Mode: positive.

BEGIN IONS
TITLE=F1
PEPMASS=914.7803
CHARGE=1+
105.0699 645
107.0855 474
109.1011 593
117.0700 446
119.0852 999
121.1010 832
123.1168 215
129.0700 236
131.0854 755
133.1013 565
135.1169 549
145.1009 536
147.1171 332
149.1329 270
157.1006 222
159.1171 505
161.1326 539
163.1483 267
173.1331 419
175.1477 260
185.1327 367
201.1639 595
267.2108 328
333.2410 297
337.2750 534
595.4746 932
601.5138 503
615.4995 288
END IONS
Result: The ion is C57H104NO7+. Class: Glycerolipids. Confidence 0.91. Eluted at 1171 s. CE 30.
Annotated peaks: 337.2750: C24H35N+•; 333.2410: C21H33O3+; 267.2108: C20H27+; 201.1639: C15H21+; 185.1327: C14H17+; 175.1477: C13H19+; 173.1331: C13H17+; 163.1483: C12H19+; 161.1326: C12H17+; 159.1171: C12H15+; 157.1006: C12H13+; 149.1329: C11H17+; 147.1171: C11H15+; 145.1009: C11H13+; 135.1169: C10H15+; 133.1013: C10H13+; 131.0854: C10H11+; 129.0700: C10H9+; 123.1168: C9H15+; 121.1010: C9H13+; 119.0852: C9H11+; 117.0700: C9H9+; 109.1011: C8H13+; 107.0855: C8H11+; 105.0699: C8H9+

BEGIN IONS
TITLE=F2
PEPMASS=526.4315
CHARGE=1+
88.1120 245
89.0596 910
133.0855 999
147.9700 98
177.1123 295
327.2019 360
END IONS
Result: The ion is C27H60NO8+. Class: Organooxygen compounds. Confidence 0.99. Eluted at 1171 s. CE 30.

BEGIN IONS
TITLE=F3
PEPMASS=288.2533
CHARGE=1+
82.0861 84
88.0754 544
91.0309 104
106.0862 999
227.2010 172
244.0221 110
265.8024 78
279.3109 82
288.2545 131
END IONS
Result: Lauryl diethanolamide, CCCCCCCCCCCC(=O)N(CCO)CCO or a close isomer (C16H33NO3, [M+H]+). Class: Fatty Acyls. Confidence 0.97. Eluted at 1171 s. CE 30.
Annotated peaks: 288.2545: C16H34NO3+ (precursor); 227.2010: C14H27O2+ (C2H7NO lost); 106.0862: C4H12NO2+ (C12H22O lost); 88.0754: C4H10NO+
Structure candidates for C16H33NO3 [M+H]+, most likely first: Lauryl diethanolamide, CCCCCCCCCCCC(=O)N(CCO)CCO: 0.16; other: 0.84

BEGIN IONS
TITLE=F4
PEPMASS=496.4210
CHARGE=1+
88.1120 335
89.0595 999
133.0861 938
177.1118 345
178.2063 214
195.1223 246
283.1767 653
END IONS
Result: The ion is C26H58NO7+. Class: Organooxygen compounds. Confidence 0.92. Eluted at 1172 s. CE 30.
Annotated peaks: 195.1223: C8H19O5+

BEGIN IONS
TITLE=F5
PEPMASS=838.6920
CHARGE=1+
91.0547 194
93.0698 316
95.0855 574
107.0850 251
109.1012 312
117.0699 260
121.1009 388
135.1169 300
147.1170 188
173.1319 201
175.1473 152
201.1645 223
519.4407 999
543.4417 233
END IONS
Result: Likely formula C53H88O6 ([M+NH4]+, ion C53H92NO6+). Class: Glycerolipids. Confidence 0.96. Eluted at 1172 s. CE 30.
Annotated peaks: 519.4407: C33H59O4+; 175.1473: C13H19+; 173.1319: C13H17+; 147.1170: C11H15+; 135.1169: C10H15+; 121.1009: C9H13+; 117.0699: C9H9+; 109.1012: C8H13+; 107.0850: C8H11+; 95.0855: C7H11+; 93.0698: C7H9+; 91.0547: C7H7+

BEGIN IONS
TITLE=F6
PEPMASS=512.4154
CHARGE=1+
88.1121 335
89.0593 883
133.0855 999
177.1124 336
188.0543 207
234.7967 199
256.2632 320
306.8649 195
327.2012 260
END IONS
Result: The ion is C26H58NO8+. Class: Organooxygen compounds. Confidence 0.99. Eluted at 1172 s. CE 30.
Annotated peaks: 327.2012: C14H31O8+ (C12H27N lost); 256.2632: C16H34NO+; 177.1124: C8H17O4+; 133.0855: C6H13O3+; 89.0593: C4H9O2+

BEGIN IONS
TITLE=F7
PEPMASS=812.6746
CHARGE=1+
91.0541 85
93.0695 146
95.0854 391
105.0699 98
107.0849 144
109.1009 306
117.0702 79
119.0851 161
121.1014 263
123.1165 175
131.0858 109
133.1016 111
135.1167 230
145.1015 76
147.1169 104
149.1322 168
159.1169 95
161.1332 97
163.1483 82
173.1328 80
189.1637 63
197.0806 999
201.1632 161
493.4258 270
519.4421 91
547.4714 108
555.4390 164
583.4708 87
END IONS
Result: The ion is C51H90NO6+. Class: Glycerolipids. Confidence 1.00. Eluted at 1173 s. CE 30.
Annotated peaks: 583.4708: C38H63O4+; 555.4390: C36H59O4+; 547.4714: C35H63O4+; 493.4258: C34H55NO+•; 201.1632: C15H21+; 197.0806: C10H13O4+; 189.1637: C14H21+; 173.1328: C13H17+; 163.1483: C12H19+; 159.1169: C12H15+; 149.1322: C11H17+; 147.1169: C11H15+; 145.1015: C11H13+; 135.1167: C10H15+; 133.1016: C10H13+; 131.0858: C10H11+; 123.1165: C9H15+; 121.1014: C9H13+; 119.0851: C9H11+; 117.0702: C9H9+; 109.1009: C8H13+; 107.0849: C8H11+; 105.0699: C8H9+; 95.0854: C7H11+; 93.0695: C7H9+; 91.0541: C7H7+

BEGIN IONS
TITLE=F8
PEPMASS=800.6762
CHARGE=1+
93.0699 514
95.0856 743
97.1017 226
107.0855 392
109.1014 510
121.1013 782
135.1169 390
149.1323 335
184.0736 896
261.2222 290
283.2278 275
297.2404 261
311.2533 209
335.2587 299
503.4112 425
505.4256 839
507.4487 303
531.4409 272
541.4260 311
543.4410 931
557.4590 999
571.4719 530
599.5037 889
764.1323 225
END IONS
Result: [M+NH4]+ of TG 47:5, C50H86O6 (rule-based lipid annotation). Eluted at 1173 s. CE 30.
Annotated peaks: 599.5037: C39H67O4+; 571.4719: C37H63O4+; 543.4410: C35H59O4+; 531.4409: C34H59O4+; 505.4256: C32H57O4+; 149.1323: C11H17+; 135.1169: C10H15+; 121.1013: C9H13+; 109.1014: C8H13+; 107.0855: C8H11+; 97.1017: C7H13+; 95.0856: C7H11+; 93.0699: C7H9+

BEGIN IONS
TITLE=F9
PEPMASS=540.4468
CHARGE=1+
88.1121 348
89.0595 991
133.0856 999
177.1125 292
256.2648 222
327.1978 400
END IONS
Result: The ion is C28H62NO8+. Class: Organooxygen compounds. Confidence 0.98. Eluted at 1173 s. CE 30.

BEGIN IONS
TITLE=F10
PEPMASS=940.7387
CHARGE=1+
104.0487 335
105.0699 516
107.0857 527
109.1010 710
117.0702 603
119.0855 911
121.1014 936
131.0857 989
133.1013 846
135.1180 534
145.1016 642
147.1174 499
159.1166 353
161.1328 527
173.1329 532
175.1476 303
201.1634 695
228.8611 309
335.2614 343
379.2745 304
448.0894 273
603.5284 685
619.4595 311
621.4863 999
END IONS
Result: The ion is C61H98NO6+. Class: Glycerolipids. Confidence 0.99. Eluted at 1173 s. CE 30.
Annotated peaks: 621.4863: C41H65O4+; 619.4595: C40H61NO4+•; 201.1634: C15H21+; 175.1476: C13H19+; 173.1329: C13H17+; 161.1328: C12H17+; 159.1166: C12H15+; 147.1174: C11H15+; 145.1016: C11H13+; 133.1013: C10H13+; 131.0857: C10H11+; 121.1014: C9H13+; 119.0855: C9H11+; 117.0702: C9H9+; 109.1010: C8H13+; 107.0857: C8H11+; 105.0699: C8H9+

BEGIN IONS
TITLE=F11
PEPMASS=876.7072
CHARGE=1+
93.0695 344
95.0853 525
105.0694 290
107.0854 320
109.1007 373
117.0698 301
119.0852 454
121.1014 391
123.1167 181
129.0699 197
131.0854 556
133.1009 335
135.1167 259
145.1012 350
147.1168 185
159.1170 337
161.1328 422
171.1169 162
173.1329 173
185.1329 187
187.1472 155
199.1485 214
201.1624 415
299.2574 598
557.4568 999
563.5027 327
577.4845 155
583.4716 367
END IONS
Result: Likely formula C56H90O6 ([M+NH4]+, ion C56H94NO6+). Class: Glycerolipids. Confidence 0.99. Eluted at 1174 s. CE 30.
Annotated peaks: 583.4716: C38H63O4+; 577.4845: C39H63NO2+•; 563.5027: C36H67O4+; 557.4568: C36H61O4+; 299.2574: C18H35O3+; 199.1485: C15H19+; 187.1472: C14H19+; 185.1329: C14H17+; 173.1329: C13H17+; 171.1169: C13H15+; 161.1328: C12H17+; 159.1170: C12H15+; 147.1168: C11H15+; 145.1012: C11H13+; 135.1167: C10H15+; 133.1009: C10H13+; 131.0854: C10H11+; 129.0699: C10H9+; 123.1167: C9H15+; 121.1014: C9H13+; 119.0852: C9H11+; 117.0698: C9H9+; 109.1007: C8H13+; 107.0854: C8H11+; 105.0694: C8H9+; 95.0853: C7H11+; 93.0695: C7H9+

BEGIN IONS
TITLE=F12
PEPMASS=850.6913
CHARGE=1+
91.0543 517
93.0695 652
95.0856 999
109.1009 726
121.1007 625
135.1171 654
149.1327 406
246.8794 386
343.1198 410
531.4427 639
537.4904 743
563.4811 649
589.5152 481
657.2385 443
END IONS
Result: The ion is C54H92NO6+. Class: Glycerolipids. Confidence 1.00. Eluted at 1174 s. CE 30.
Annotated peaks: 563.4811: C39H63O2+; 537.4904: C37H63NO+•; 531.4427: C37H57NO+•; 149.1327: C11H17+; 135.1171: C10H15+; 121.1007: C9H13+; 109.1009: C8H13+; 95.0856: C7H11+; 93.0695: C7H9+; 91.0543: C7H7+

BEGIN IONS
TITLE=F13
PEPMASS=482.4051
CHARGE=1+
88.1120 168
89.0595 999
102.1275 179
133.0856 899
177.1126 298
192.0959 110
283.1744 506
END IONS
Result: Likely formula C25H52O7 ([M+NH4]+, ion C25H56NO7+). Class: Organooxygen compounds. Confidence 0.93. Eluted at 1174 s. CE 30.
Annotated peaks: 283.1744: C12H27O7+ (C13H29N lost)
Structure candidates for C25H52O7 [M+NH4]+, most likely first: CCCCCCCCCCCCCOCCOCCOCCOCCOCCOCCO: 0.28; CCCCCCCCCCCC(C)OCCOCCOCCOCCOCCOCCO (in silico): 0.06; other: 0.66

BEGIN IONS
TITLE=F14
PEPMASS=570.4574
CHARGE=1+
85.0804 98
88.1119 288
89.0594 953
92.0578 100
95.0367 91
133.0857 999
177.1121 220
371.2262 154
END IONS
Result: The ion is C29H64NO9+. Class: Organooxygen compounds. Confidence 0.97. Eluted at 1174 s. CE 30.
Annotated peaks: 371.2262: C16H35O9+ (C13H29N lost); 177.1121: C8H17O4+; 133.0857: C6H13O3+; 89.0594: C4H9O2+

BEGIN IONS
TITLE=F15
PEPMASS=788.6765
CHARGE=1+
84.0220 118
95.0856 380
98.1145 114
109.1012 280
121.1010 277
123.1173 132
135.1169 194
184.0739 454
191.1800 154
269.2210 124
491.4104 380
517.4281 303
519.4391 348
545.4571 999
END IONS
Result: triacylglycerol; TG 46:4; C49H86O6; [M+NH4]+. Eluted at 1174 s. CE 30.
Annotated peaks: 519.4391: C33H59O4+; 191.1800: C14H23+; 135.1169: C10H15+; 123.1173: C9H15+; 121.1010: C9H13+; 109.1012: C8H13+; 95.0856: C7H11+

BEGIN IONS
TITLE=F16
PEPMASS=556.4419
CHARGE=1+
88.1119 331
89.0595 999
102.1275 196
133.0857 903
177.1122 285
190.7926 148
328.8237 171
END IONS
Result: The ion is C28H62NO9+. Class: Organooxygen compounds. Confidence 1.00. Eluted at 1175 s. CE 30.
Annotated peaks: 177.1122: C8H17O4+; 133.0857: C6H13O3+; 89.0595: C4H9O2+

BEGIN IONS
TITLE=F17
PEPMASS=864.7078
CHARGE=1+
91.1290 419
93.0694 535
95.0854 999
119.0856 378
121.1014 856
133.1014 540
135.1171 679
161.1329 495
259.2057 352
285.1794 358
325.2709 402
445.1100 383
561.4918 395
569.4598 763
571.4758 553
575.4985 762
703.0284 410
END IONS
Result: Likely formula C55H90O6 ([M+NH4]+, ion C55H94NO6+). Class: Glycerolipids. Confidence 1.00. Eluted at 1175 s. CE 30.
Annotated peaks: 259.2057: C18H27O+; 161.1329: C12H17+; 135.1171: C10H15+; 133.1014: C10H13+; 121.1014: C9H13+; 119.0856: C9H11+; 95.0854: C7H11+; 93.0694: C7H9+

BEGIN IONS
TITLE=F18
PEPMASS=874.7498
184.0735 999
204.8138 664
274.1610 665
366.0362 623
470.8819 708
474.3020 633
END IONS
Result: No annotation. Eluted at 1175 s. CE 30.

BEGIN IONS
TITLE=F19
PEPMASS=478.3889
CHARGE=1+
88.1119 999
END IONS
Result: The ion is C29H52NO4+. Class: Steroids and steroid derivatives. Confidence 0.94. Eluted at 1175 s. CE 30.
Annotated peaks: 88.1119: C5H14N+

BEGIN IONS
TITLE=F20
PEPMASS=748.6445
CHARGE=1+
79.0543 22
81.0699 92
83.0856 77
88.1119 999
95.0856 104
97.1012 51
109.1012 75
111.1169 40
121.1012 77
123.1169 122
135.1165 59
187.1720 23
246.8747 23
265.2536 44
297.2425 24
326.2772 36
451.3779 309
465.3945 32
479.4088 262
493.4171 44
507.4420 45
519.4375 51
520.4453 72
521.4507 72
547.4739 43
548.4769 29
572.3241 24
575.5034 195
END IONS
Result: The ion is C46H86NO6+. Class: Glycerolipids. Confidence 0.98. Eluted at 1176 s. CE 30.
Annotated peaks: 575.5034: C37H67O4+ (C9H19NO2 lost); 479.4088: C30H55O4+; 451.3779: C28H51O4+; 135.1165: C10H15+; 123.1169: C9H15+; 121.1012: C9H13+; 111.1169: C8H15+; 109.1012: C8H13+; 97.1012: C7H13+; 95.0856: C7H11+; 83.0856: C6H11+; 81.0699: C6H9+

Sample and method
Instrument: Thermo Orbitrap ID-X Tribrid
Study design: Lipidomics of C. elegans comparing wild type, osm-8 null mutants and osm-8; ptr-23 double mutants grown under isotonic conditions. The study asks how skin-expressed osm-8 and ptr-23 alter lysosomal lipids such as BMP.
Method: positive mode lipidomics, C18
Run type: pooled QC
Sample: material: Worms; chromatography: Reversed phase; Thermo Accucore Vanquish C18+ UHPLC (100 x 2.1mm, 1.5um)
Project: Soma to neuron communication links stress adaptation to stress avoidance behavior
